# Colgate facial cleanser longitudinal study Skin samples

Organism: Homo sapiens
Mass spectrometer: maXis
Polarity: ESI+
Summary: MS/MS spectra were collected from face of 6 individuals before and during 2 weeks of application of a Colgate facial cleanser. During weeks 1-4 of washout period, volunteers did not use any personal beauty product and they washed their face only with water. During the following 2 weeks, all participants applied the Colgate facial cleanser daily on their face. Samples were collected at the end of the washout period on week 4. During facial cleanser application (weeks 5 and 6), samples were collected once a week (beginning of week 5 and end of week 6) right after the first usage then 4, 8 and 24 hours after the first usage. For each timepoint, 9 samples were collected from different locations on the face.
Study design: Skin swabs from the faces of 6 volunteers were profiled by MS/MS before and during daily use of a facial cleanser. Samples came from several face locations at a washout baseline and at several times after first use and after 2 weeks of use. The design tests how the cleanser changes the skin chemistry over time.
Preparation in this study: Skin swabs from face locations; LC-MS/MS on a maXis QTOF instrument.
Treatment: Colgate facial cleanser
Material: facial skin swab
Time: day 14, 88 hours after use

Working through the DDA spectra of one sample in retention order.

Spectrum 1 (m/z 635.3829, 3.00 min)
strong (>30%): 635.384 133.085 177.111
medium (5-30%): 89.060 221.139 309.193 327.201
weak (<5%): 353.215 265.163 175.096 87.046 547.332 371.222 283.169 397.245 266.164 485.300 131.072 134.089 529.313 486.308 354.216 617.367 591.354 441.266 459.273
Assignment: Ion formula C28H59O15+; adduct and structure open. Class: Organooxygen compounds.
Peak assignments: 635.384 C28H59O15+ (precursor); 591.354 C26H55O14+ loss of C2H4O; 547.332 C24H51O13+ loss of C4H8O2; 441.266 C20H41O10+; 397.245 C18H37O9+; 353.215 C16H33O8+; 327.201 C14H31O8+; 283.169 C19H23O2+; 265.163 C12H25O6+; 221.139 C10H21O5+; 177.111 C8H17O4+; 175.096 C8H15O4+; 133.085 C6H13O3+; 89.060 C4H9O2+

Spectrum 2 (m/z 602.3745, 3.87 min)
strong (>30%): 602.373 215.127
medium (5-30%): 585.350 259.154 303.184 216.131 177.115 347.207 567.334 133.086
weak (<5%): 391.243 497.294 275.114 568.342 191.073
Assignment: C27H56NO13+; most likely C27H52O13 as [M+NH4]+. No structure assigned.
Ranked candidates for C27H52O13 [M+NH4]+: O=C(O)CCCCCCCC(=O)OCCOCCOCCOCCOCCOCCOCCOCCOCCO (in silico), p=0.19; something else, p=0.81
Peak assignments: 602.373 C27H56NO13+ (precursor); 585.350 C27H53O13+ loss of NH3; 567.334 C27H51O12+ loss of H2O + NH3; 497.294 C23H45O11+; 259.154 C13H23O5+; 215.127 C11H19O4+; 133.086 C6H13O3+

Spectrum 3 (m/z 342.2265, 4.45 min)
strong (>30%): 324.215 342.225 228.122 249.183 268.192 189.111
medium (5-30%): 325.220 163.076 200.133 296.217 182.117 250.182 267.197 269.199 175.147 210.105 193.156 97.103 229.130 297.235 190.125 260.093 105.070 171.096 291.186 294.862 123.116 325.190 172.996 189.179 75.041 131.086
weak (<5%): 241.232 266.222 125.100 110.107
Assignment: C18H32NO5+; most likely C18H31NO5 as [M+H]+. No structure assigned.
Peak assignments: 342.225 C18H32NO5+ (precursor); 324.215 C18H30NO4+ loss of H2O; 268.192 C15H26NO3+ loss of C3H6O2; 267.197 C16H27O3+ loss of C2H5NO2; 250.182 C15H24NO2+ loss of C3H8O3; 249.183 C16H25O2+ loss of C2H7NO3; 228.122 C11H18NO4+; 189.111 C9H17O4+; 182.117 C10H16NO2+; 175.147 C13H19+; 163.076 C10H11O2+; 131.086 C10H11+; 123.116 C9H15+; 105.070 C8H9+

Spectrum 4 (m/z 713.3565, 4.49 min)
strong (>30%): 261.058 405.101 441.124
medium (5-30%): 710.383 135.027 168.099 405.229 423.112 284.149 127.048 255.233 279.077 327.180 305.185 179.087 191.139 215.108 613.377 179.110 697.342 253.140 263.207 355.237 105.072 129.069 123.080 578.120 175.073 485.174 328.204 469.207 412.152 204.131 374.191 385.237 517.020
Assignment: Ion C38H46FN8O5+; neutral C38H45FN8O5, RDBE 20; structure open.
Peak assignments: 613.377 C35H46FN8O+ loss of C3O4; 263.207 C11H27N4O3+; 255.233 C16H31O2+; 191.139 C8H19N2O3+; 179.087 C11H12FO+; 105.072 C5H10FO+

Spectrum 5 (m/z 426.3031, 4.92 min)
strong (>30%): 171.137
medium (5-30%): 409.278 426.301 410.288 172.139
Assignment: C20H44NO8+; most likely C20H40O8 as [M+NH4]+. No structure assigned. Class: Fatty Acyls.
Ranked candidates for C20H40O8 [M+NH4]+: CCCCCCCC(=O)OCCOCCOCCOCCOCCOCCO, p=0.32; CCCCC(CC)C(=O)OCCOCCOCCOCCOCCOCCO, p=0.26; something else, p=0.42
Peak assignments: 426.301 C20H44NO8+ (precursor); 409.278 C20H41O8+ loss of NH3; 171.137 C10H19O2+
